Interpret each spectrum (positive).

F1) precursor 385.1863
low (up to 10%) at m/z 85.0285 [C4H5O2+]; 91.0544; 105.0699 [C8H9+]; 121.1011; 149.0599 [C9H9O2+]; 149.0961; 159.1171 [C12H15+]; 163.0759; 163.1118 [C11H15O+]; 177.1275 [C12H17O+]; 187.1119; 205.1224 [C13H17O2+].
mid (10 to 30%) at m/z 87.0442 [C4H7O2+]; 109.0648 [C7H9O+]; 121.0648 [C8H9O+]; 385.1837 [C19H29O8+ precursor].
top (over 70%) at m/z 137.0961 [C9H13O+]; 223.1331 [C13H19O3+].
Which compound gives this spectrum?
Ion C19H29O8+, likely [M+H]+ of C19H28O8; structure open. RT 137 s.
Possible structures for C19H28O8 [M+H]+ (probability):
  CC1=CC(=O)CC(C)(C)C1C=CC(=O)COC1OC(CO)C(O)C(O)C1O (in silico) (0.10)
  Excoecarioside B, CC1C=CC2(O1)C(COC1OC(CO)C(O)C(O)C1O)=CC(=O)CC2(C)C (0.07)
  none of these (0.83)

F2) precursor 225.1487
low (up to 10%) at m/z 93.0698; 95.0855 [C7H11+]; 105.0699; 107.0855; 119.0855 [C9H11+]; 121.1012 [C9H13+]; 125.0597 [C7H9O2+]; 147.0806; 147.1169 [C11H15+ (loss of C2H6O3)]; 151.0752; 189.1274 [C13H17O+ (loss of 2 H2O)]; 225.1484 [C13H21O3+ precursor].
mid (10 to 30%) at m/z 81.0701 [C6H9+]; 109.1012 [C8H13+]; 149.0962 [C10H13O+ (loss of C3H8O2)]; 207.1381 [C13H19O2+ (loss of H2O)].
top (over 70%) at m/z 85.0285 [C4H5O2+]; 123.1168 [C9H15+].
Annotation?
The ion is C13H21O3+. RT 112 s.

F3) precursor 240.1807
low (up to 10%) at m/z 89.0598; 133.0859.
mid (10 to 30%) at m/z 147.1016 [C7H15O3+ from *CCOCCOCCOC]; 223.1542 [C10H23O5+ (loss of NH3)].
top (over 70%) at m/z 103.0754 [C5H11O2+ from *CCOCCOC].
What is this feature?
C10H22O5, seen as [M+NH4]+; assigned to Tetraglyme, COCCOCCOCCOCCOC. Class: Organooxygen compounds. RT 117 s.
Possible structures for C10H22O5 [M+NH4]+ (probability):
  Tetraglyme, COCCOCCOCCOCCOC (0.97)
  none of these (0.03)

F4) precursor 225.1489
mid (10 to 30%) at m/z 93.0699 [C7H9+]; 95.0491 [C6H7O+]; 123.0806 [C8H11O+]; 171.1171 [C13H15+ (loss of 3 H2O)].
high (30 to 70%) at m/z 81.0701 [C6H9+]; 95.0856 [C7H11+]; 105.0698 [C8H9+]; 109.0647 [C7H9O+]; 119.0856 [C9H11+]; 121.1011 [C9H13+]; 123.0442 [C7H7O2+]; 147.1168 [C11H15+ (loss of C2H6O3)]; 161.1329 [C12H17+ (loss of CH2O2 + H2O)]; 174.1040 [C12H14O+•]; 189.1276 [C13H17O+ (loss of 2 H2O)].
top (over 70%) at m/z 133.1012 [C10H13+ (loss of C3H8O3)]; 137.0961 [C9H13O+ (loss of C4H8O2)]; 207.1382 [C13H19O2+ (loss of H2O)].
Which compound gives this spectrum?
The ion is C13H21O3+. RT 136 s.

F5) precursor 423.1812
low (up to 10%) at m/z 78.0375 [C2H8NS+]; 85.0285; 103.0391 [C4H7O3+]; 127.0389; 132.0482 [C5H10NOS+]; 159.0592 [C6H11N2OS+]; 175.0540; 184.0964; 198.0763 [C9H12NO4+]; 231.1171 [C10H19N2O2S+]; 261.1264 [C11H21N2O3S+].
mid (10 to 30%) at m/z 102.0374 [C4H8NS+]; 126.0549 [C6H8NO2+]; 131.0635 [C5H11N2S+]; 180.0656 [C9H10NO3+].
high (30 to 70%) at m/z 405.1702 [C17H29N2O7S+ (loss of H2O)].
top (over 70%) at m/z 149.0745 [C5H13N2OS+]; 293.1164 [C11H21N2O5S+].
Annotation?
Ion C17H31N2O8S+, likely [M+H]+ of C17H30N2O8S; structure open. RT 118 s.
Possible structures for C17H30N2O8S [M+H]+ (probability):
  CC(C)(CO)C(O)C(=O)NCCC(=O)NCCSC(=O)CC(O)CCC(=O)O (0.11)
  CC(O)(CC(=O)O)CC(=O)SCCNC(=O)CCNC(=O)C(O)C(C)(C)CO (in silico) (0.05)
  none of these (0.84)

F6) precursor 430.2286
low (up to 10%) at m/z 99.0443; 109.0284; 150.0762 [C5H12NO4+]; 223.0606; 241.0715; 251.1486; 259.0814; 277.0913; 281.1595; 295.1015.
mid (10 to 30%) at m/z 127.0390 [C6H7O3+]; 145.0496 [C6H9O4+].
high (30 to 70%) at m/z 85.0286 [C4H5O2+]; 87.0442 [C4H7O2+].
top (over 70%) at m/z 97.0285 [C5H5O2+]; 115.0391 [C5H7O3+]; 119.1067 [C6H15O2+]; 133.0496 [C5H9O4+].
Which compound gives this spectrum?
Ion C17H36NO11+, likely [M+NH4]+ of C17H32O11; structure open. Class: Fatty Acyls. RT 119 s.

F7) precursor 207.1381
low (up to 10%) at m/z 81.0701 [C6H9+]; 105.0699 [C8H9+]; 107.0856 [C8H11+]; 109.0648 [C7H9O+ (loss of C6H10O)]; 145.1012 [C11H13+ (loss of C2H6O2)]; 147.0807 [C10H11O+ (loss of C3H8O)]; 148.1123; 151.0756 [C9H11O2+ (loss of C4H8)].
mid (10 to 30%) at m/z 109.1012 [C8H13+ (loss of C5H6O2)]; 119.0856 [C9H11+ (loss of C4H8O2)]; 121.1013 [C9H13+ (loss of C4H6O2)]; 125.0598 [C7H9O2+ (loss of C6H10)]; 147.1169 [C11H15+ (loss of C2H4O2)]; 149.0962 [C10H13O+ (loss of C3H6O)]; 189.1275 [C13H17O+ (loss of H2O)].
top (over 70%) at m/z 85.0285 [C4H5O2+]; 123.1168 [C9H15+ (loss of C4H4O2)]; 207.1379 [C13H19O2+ precursor].
Best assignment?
The ion is C13H19O2+. RT 113 s.

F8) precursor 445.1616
low (up to 10%) at m/z 147.0440; 163.0388 [C9H7O3+]; 171.0559; 213.0670; 253.0982 [C10H18N2NaO2S+]; 283.1074; 309.0870 [C12H18N2NaO4S+]; 315.0981 [C11H20N2NaO5S+]; 325.1216; 365.1517 [C16H26N2NaO4S+ (loss of CH4O4)]; 385.1432 [C17H25N2O6S+ (loss of H5NaO2)]; 427.1502 [C17H28N2NaO7S+ (loss of H2O)].
mid (10 to 30%) at m/z 301.1188; 343.1297 [C13H24N2NaO5S+]; 383.1615 [C16H28N2NaO5S+ (loss of CH2O3)].
top (over 70%) at m/z 445.1612 [C17H30N2NaO8S+ precursor].
Best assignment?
Ion C17H30N2NaO8S+, likely [M+Na]+ of C17H30N2O8S; structure open. This ion alone may not settle the call. RT 118 s.

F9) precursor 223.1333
low (up to 10%) at m/z 81.0701 [C6H9+]; 83.0493 [C5H7O+]; 91.0543 [C7H7+]; 93.0700 [C7H9+]; 107.0856 [C8H11+]; 109.1012 [C8H13+]; 119.0856 [C9H11+]; 121.1012 [C9H13+]; 149.0598 [C9H9O2+ (loss of C4H10O)]; 149.0961 [C10H13O+ (loss of C3H6O2)]; 159.1170 [C12H15+ (loss of CH2O2 + H2O)]; 163.1118 [C11H15O+ (loss of C2H4O2)]; 177.1275 [C12H17O+ (loss of CH2O2)].
mid (10 to 30%) at m/z 87.0442 [C4H7O2+]; 223.1332 [C13H19O3+ precursor].
high (30 to 70%) at m/z 109.0649 [C7H9O+]; 121.0648 [C8H9O+].
top (over 70%) at m/z 137.0961 [C9H13O+ (loss of C4H6O2)].
What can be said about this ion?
The ion is C13H19O3+. RT 137 s.

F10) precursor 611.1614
low (up to 10%) at m/z 85.0285 [C4H5O2+]; 97.0283; 287.0551 [C15H11O6+]; 311.0552 [C17H11O6+]; 339.0865 [C19H15O6+]; 349.0706; 365.0661; 367.0818.
mid (10 to 30%) at m/z 325.0704 [C18H13O6+]; 377.0656; 383.0764 [C20H15O8+]; 395.0762; 413.0869 [C21H17O9+]; 431.0971 [C21H19O10+]; 449.1079 [C21H21O11+].
high (30 to 70%) at m/z 353.0659 [C19H13O7+].
top (over 70%) at m/z 299.0548 [C16H11O6+]; 329.0656 [C17H13O7+].
What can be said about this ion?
The ion is C27H31O16+. Class: Flavonoids. RT 131 s.

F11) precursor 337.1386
low (up to 10%) at m/z 110.0595; 122.0602 [C7H8NO+]; 164.0703; 166.0514; 202.1015; 214.0864; 255.1128 [C15H15N2O2+ (loss of CH6O4)]; 256.0977 [C15H14NO3+ (loss of CH7NO3)]; 279.0910; 301.1130; 302.1021 [C16H16NO5+ (loss of H2O + NH3)]; 319.1288 [C16H19N2O5+ (loss of H2O)]; 321.2236.
mid (10 to 30%) at m/z 138.0547 [C7H8NO2+]; 163.0388 [C9H7O3+].
high (30 to 70%) at m/z 152.0708 [C8H10NO2+]; 198.0760 [C9H12NO4+].
top (over 70%) at m/z 180.0656 [C9H10NO3+].
Which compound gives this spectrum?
The ion is C16H21N2O6+. RT 117 s.

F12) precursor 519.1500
low (up to 10%) at m/z 87.0262; 133.0317; 172.0396; 175.0388; 204.0659; 207.0657 [C11H11O4+]; 321.0968; 339.1077 [C16H19O8+]; 348.4104; 466.2646.
mid (10 to 30%) at m/z 145.0284 [C9H5O2+]; 163.0427; 181.0532.
top (over 70%) at m/z 177.0547 [C10H9O3+].
Best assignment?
Ion C25H27O12+, likely [M+H]+ of C25H26O12; structure open. Class: Cinnamic acids and derivatives. RT 132 s.

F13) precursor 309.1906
low (up to 10%) at m/z 81.0338 [C5H5O+]; 83.0860; 97.0285 [C5H5O2+]; 109.0285; 119.0493; 127.0386; 145.0495; 147.1380; 291.0863.
mid (10 to 30%) at m/z 85.0286 [C4H5O2+].
high (30 to 70%) at m/z 147.0441 [C9H7O2+].
top (over 70%) at m/z 111.1169 [C8H15+]; 129.1274 [C8H17O+].
Annotation?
Ion C14H29O7+, likely [M+H]+ of C14H28O7; structure open. Class: Fatty Acyls. RT 125 s.

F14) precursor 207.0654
low (up to 10%) at m/z 95.0491 [C6H7O+]; 105.0697 [C8H9+]; 107.0855 [C8H11+ (loss of C3O4)]; 119.0856 [C9H11+ (loss of C2O4)]; 123.1169; 147.1174; 149.0963; 161.1324; 171.1171; 179.0708 [C10H11O3+ (loss of CO)]; 189.1272.
mid (10 to 30%) at m/z 123.0442 [C7H7O2+ (loss of C4H4O2)]; 133.1012.
high (30 to 70%) at m/z 91.0543 [C7H7+]; 119.0492 [C8H7O+ (loss of C3H4O3)]; 147.0441 [C9H7O2+ (loss of C2H4O2)]; 207.0652 [C11H11O4+ precursor].
top (over 70%) at m/z 175.0391 [C10H7O3+ (loss of CH4O)].
What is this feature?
The ion is C11H11O4+. Class: Cinnamic acids and derivatives. RT 135 s.

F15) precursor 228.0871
low (up to 10%) at m/z 140.0342 [C6H6NO3+ (loss of C4H8O2)].
mid (10 to 30%) at m/z 154.0499 [C7H8NO3+ (loss of C3H6O2)]; 186.0761 [C8H12NO4+ (loss of C2H2O)]; 196.0604 [C9H10NO4+ (loss of CH4O)]; 228.0866 [C10H14NO5+ precursor].
top (over 70%) at m/z 122.0236 [C6H4NO2+]; 164.0343 [C8H6NO3+ (loss of C2H8O2)].
Identity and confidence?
Ion C10H14NO5+, likely [M+H]+ of C10H13NO5; structure open. RT 111 s.

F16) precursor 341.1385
mid (10 to 30%) at m/z 174.0676 [C11H10O2+•]; 175.0753 [C11H11O2+]; 199.0746 [C13H11O2+]; 231.0810 [C17H11O+]; 248.0835 [C17H12O2+•]; 263.1066 [C18H15O2+ (loss of C2H6O3)]; 270.0887 [C16H14O4+•]; 271.0965 [C16H15O4+ (loss of C4H6O)]; 276.0785 [C18H12O3+•]; 279.1018 [C18H15O3+ (loss of C2H6O2)]; 296.1046 [C18H16O4+•]; 311.1276 [C19H19O4+ (loss of CH2O)].
high (30 to 70%) at m/z 187.0754 [C12H11O2+]; 189.0910 [C12H13O2+]; 217.0862 [C13H13O3+]; 291.1014 [C19H15O3+ (loss of CH6O2)]; 323.1278 [C20H19O4+ (loss of H2O)].
top (over 70%) at m/z 137.0597 [C8H9O2+].
Best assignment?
The ion is C20H21O5+. RT 113 s.

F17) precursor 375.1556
low (up to 10%) at m/z 83.0849 [C6H11+]; 93.0700 [C7H9+]; 96.0807 [C6H10N+]; 110.0963 [C7H12N+]; 121.0883; 148.1962; 166.0865 [C9H12NO2+]; 179.9375; 196.0606 [C9H10NO4+]; 204.0651 [C11H10NO3+]; 283.1089 [C16H15N2O3+ (loss of C3H8O3)]; 315.0971 [C16H15N2O5+ (loss of C3H8O)]; 347.1591.
mid (10 to 30%) at m/z 148.0393 [C8H6NO2+]; 329.1492 [C18H21N2O4+ (loss of CH2O2)].
high (30 to 70%) at m/z 120.0807 [C8H10N+]; 301.1181 [C16H17N2O4+ (loss of C3H6O2)].
top (over 70%) at m/z 138.0915 [C8H12NO+].
Which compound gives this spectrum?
Ion C19H23N2O6+, likely [M+H]+ of C19H22N2O6; structure open. RT 136 s.

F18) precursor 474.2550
low (up to 10%) at m/z 83.0855; 85.0286 [C4H5O2+]; 101.0961 [C6H13O+]; 127.0392; 145.0497; 150.0760; 164.0424; 177.0550 [C10H9O3+]; 447.3480.
mid (10 to 30%) at m/z 87.0441 [C4H7O2+]; 89.0598 [C4H9O2+]; 97.0284 [C5H5O2+]; 107.0703 [C4H11O3+]; 115.0390 [C5H7O3+]; 133.0495 [C5H9O4+]; 163.0387 [C9H7O3+].
top (over 70%) at m/z 163.1329 [C8H19O3+].
Annotation?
Ion C19H40NO12+, likely [M+NH4]+ of C19H36O12; structure open. Class: Organooxygen compounds. RT 133 s.

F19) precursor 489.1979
low (up to 10%) at m/z 83.0494 [C5H7O+]; 91.0540 [C7H7+]; 97.0285 [C5H5O2+]; 105.0183 [C3H5O4+]; 127.0389 [C6H7O3+]; 127.0754 [C7H11O2+]; 149.0963 [C10H13O+]; 159.1168 [C12H15+]; 175.1120 [C12H15O+]; 177.1272 [C12H17O+]; 179.1068 [C11H15O2+]; 187.1119 [C13H15O+]; 193.1227 [C12H17O2+].
mid (10 to 30%) at m/z 85.0285 [C4H5O2+]; 93.0700 [C7H9+].
high (30 to 70%) at m/z 205.1225 [C13H17O2+]; 223.1333 [C13H19O3+].
top (over 70%) at m/z 121.0648 [C8H9O+].
Annotation?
The ion is C22H33O12+. RT 117 s.

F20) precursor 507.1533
low (up to 10%) at m/z 119.0704; 145.0285; 147.0466; 181.0503; 307.0807; 325.0935; 327.0865.
mid (10 to 30%) at m/z 83.0493 [C5H7O+]; 101.0598 [C5H9O2+].
high (30 to 70%) at m/z 163.0391 [C9H7O3+]; 165.0581 [C6H13O3S+].
top (over 70%) at m/z 183.0686 [C6H15O4S+].
Best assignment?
Formula only (level 4): C21H30O12S, [M+H]+. RT 113 s.

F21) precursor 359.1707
low (up to 10%) at m/z 85.0285 [C4H5O2+]; 93.0699; 97.0282; 105.0699; 119.0856; 121.1011; 127.0392; 133.1012 [C10H13+]; 137.0598; 149.0962; 151.1119 [C10H15O+]; 161.0963; 359.1668 [C17H27O8+ precursor].
mid (10 to 30%) at m/z 107.0855 [C8H11+]; 167.1068 [C10H15O2+]; 179.1066 [C11H15O2+].
top (over 70%) at m/z 197.1172 [C11H17O3+].
What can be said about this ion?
Ion C17H27O8+, likely [M+H]+ of C17H26O8; structure open. RT 132 s.

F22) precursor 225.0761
low (up to 10%) at m/z 95.0856; 107.0857; 119.0854; 121.0650; 123.0804; 135.1171; 149.0231 [C8H5O3+ (loss of C3H8O2)]; 149.0966; 164.0470; 179.0703 [C10H11O3+ (loss of CH2O2)]; 193.0498; 207.1380.
mid (10 to 30%) at m/z 91.0543 [C7H7+ benzyl/tropylium]; 192.0418 [C10H8O4+•].
high (30 to 70%) at m/z 119.0492 [C8H7O+]; 147.0441 [C9H7O2+ coumaroyl acylium].
top (over 70%) at m/z 175.0391 [C10H7O3+ (loss of CH6O2)]; 207.0653 [C11H11O4+ (loss of H2O)].
Identity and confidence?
[M+H]+, C11H12O5, COc1cc(C=CC(=O)O)cc(OC)c1O, Sinapic acid [level 2]. Class: Cinnamic acids and derivatives. RT 117 s.

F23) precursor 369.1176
low (up to 10%) at m/z 85.0285 [C4H5O2+]; 91.0541 [C7H7+]; 109.0284 [C6H5O2+]; 127.0389; 162.0553; 163.0394; 177.0556; 189.1284 [C13H17O+]; 205.1338; 207.1380; 231.1133; 369.1155 [C17H21O9+ precursor].
mid (10 to 30%) at m/z 81.0337 [C5H5O+]; 119.0494 [C8H7O+]; 147.0440 [C9H7O2+]; 351.1075 [C17H19O8+ (loss of H2O)].
high (30 to 70%) at m/z 175.0390 [C10H7O3+].
top (over 70%) at m/z 207.0653 [C11H11O4+].
What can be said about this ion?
The ion is C17H21O9+. Class: Cinnamic acids and derivatives. RT 124 s.

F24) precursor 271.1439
low (up to 10%) at m/z 169.0891; 183.1032; 197.0832; 198.0915 [C13H12NO+ (loss of C3H7NO)]; 208.1120 [C15H14N+ (loss of CH5NO2)]; 211.0992; 226.0867; 228.1389 [C15H18NO+ (loss of HNCO)]; 239.0948; 256.1224.
mid (10 to 30%) at m/z 236.1076 [C16H14NO+ (loss of H2O + NH3)]; 242.1061 [C14H14N2O2+•]; 243.1491 [C15H19N2O+ (loss of CO)]; 253.1334 [C16H17N2O+ (loss of H2O)].
high (30 to 70%) at m/z 198.1277 [C14H16N+ (loss of C2H3NO2)].
top (over 70%) at m/z 226.1229 [C15H16NO+ (loss of CH3NO)]; 254.1177 [C16H16NO2+ (loss of NH3)]; 271.1439 [C16H19N2O2+ precursor].
Which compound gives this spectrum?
Ion C16H19N2O2+, likely [M+H]+ of C16H18N2O2; structure open. RT 124 s.

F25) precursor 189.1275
low (up to 10%) at m/z 88.9527; 91.0543 [C7H7+ (loss of C6H10O)]; 98.0483; 105.0702 [C8H9+ (loss of C5H8O)]; 145.1006 [C11H13+ (loss of C2H4O)]; 159.1174 [C12H15+ (loss of CH2O)]; 161.0957 [C11H13O+ (loss of C2H4)]; 171.0796.
mid (10 to 30%) at m/z 119.0855 [C9H11+ (loss of C4H6O)]; 133.1013 [C10H13+ (loss of C3H4O)]; 147.0803 [C10H11O+ (loss of C3H6)]; 147.1169 [C11H15+ (loss of C2H2O)]; 156.0934 [C12H12+•]; 161.1329 [C12H17+ (loss of CO)]; 171.1168 [C13H15+ (loss of H2O)].
high (30 to 70%) at m/z 174.1042 [C12H14O+•].
top (over 70%) at m/z 189.1271 [C13H17O+ precursor].
Identity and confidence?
The ion is C13H17O+. RT 138 s.

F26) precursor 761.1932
low (up to 10%) at m/z 81.0336; 169.0500 [C8H9O4+]; 287.0552 [C15H11O6+]; 311.0553; 325.0716 [C18H13O6+]; 339.0872 [C19H15O6+]; 365.0634; 377.0648 [C21H13O7+]; 395.0765 [C21H15O8+].
mid (10 to 30%) at m/z 295.0815 [C14H15O7+]; 383.0769 [C20H15O8+]; 413.0872 [C21H17O9+]; 431.0988 [C21H19O10+]; 449.1076 [C21H21O11+].
high (30 to 70%) at m/z 299.0549 [C16H11O6+]; 353.0657 [C19H13O7+].
top (over 70%) at m/z 151.0391 [C8H7O3+]; 329.0657 [C17H13O7+].
What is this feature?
Ion C35H37O19+, likely [M+H]+ of C35H36O19; structure open. Class: Flavonoids. RT 137 s.
Possible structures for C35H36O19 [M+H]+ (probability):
  COc1cc(C(=O)OCC2OC(OC3C(c4c(O)cc5oc(-c6ccc(O)c(O)c6)cc(=O)c5c4O)OC(CO)C(O)C3O)C(O)C(O)C2O)ccc1O (in silico) (0.16)
  COc1cc(C(=O)OCC2OC(Oc3cc4oc(-c5ccc(O)c(O)c5)cc(=O)c4c(O)c3C3OC(CO)C(O)C(O)C3O)C(O)C(O)C2O)ccc1O (in silico) (0.06)
  none of these (0.78)

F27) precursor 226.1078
low (up to 10%) at m/z 93.0697; 96.0806; 110.0965; 122.0964 [C8H12N+]; 148.0757 [C9H10NO+ (loss of C2H6O3)]; 152.1071; 166.0863 [C9H12NO2+ (loss of C2H4O2)]; 194.0812; 198.1124 [C10H16NO3+ (loss of CO)].
mid (10 to 30%) at m/z 138.0913 [C8H12NO+ (loss of C3H4O3)]; 208.0969 [C11H14NO3+ (loss of H2O)]; 226.1075 [C11H16NO4+ precursor].
high (30 to 70%) at m/z 180.1019 [C10H14NO2+ (loss of CH2O2)].
top (over 70%) at m/z 120.0808 [C8H10N+].
What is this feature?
Ion C11H16NO4+, likely [M+H]+ of C11H15NO4; structure open. RT 126 s.

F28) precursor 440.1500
low (up to 10%) at m/z 100.0213 [C4H6NS+]; 199.1327 [C11H19O3+]; 243.1129 [C14H15N2O2+]; 258.1231 [C14H16N3O2+]; 318.1284; 362.1161 [C17H20N3O4S+ (loss of C2H6O3)].
mid (10 to 30%) at m/z 146.0271 [C5H8NO2S+]; 241.0978 [C14H13N2O2+]; 259.1079 [C14H15N2O3+]; 283.1076 [C16H15N2O3+]; 285.1232 [C16H17N2O3+]; 302.1018; 317.1369 [C16H19N3O4+•]; 404.1286 [C19H22N3O5S+ (loss of 2 H2O)]; 423.1223 [C19H23N2O7S+ (loss of NH3)].
high (30 to 70%) at m/z 255.1142; 422.1385 [C19H24N3O6S+ (loss of H2O)].
top (over 70%) at m/z 301.1177 [C16H17N2O4+].
Identity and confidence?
Ion C19H26N3O7S+, likely [M+H]+ of C19H25N3O7S; structure open. RT 120 s.

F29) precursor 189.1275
low (up to 10%) at m/z 88.9527; 99.0803 [C6H11O+ (loss of C7H6)]; 105.0698 [C8H9+ (loss of C5H8O)]; 107.0852; 131.0858 [C10H11+ (loss of C3H6O)]; 133.0646 [C9H9O+ (loss of C4H8)]; 133.1008 [C10H13+ (loss of C3H4O)]; 143.0851 [C11H11+ (loss of C2H6O)]; 147.0803 [C10H11O+ (loss of C3H6)]; 159.1172 [C12H15+ (loss of CH2O)]; 174.1039 [C12H14O+•].
mid (10 to 30%) at m/z 81.0700 [C6H9+]; 119.0856 [C9H11+ (loss of C4H6O)]; 145.1014 [C11H13+ (loss of C2H4O)]; 147.1167 [C11H15+ (loss of C2H2O)]; 156.0933 [C12H12+•].
high (30 to 70%) at m/z 171.1170 [C13H15+ (loss of H2O)].
top (over 70%) at m/z 189.1272 [C13H17O+ precursor].
What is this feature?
The ion is C13H17O+. RT 114 s.

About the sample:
Species: Cucumis melo
Acquired on: q-exactive
Study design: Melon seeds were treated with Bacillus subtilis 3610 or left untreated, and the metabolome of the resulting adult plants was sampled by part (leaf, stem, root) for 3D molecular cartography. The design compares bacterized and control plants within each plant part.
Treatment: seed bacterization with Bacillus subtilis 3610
Material: leaf
Time: 45 days plant
Project: Bacterized plants 2 - control and 3610
MassIVE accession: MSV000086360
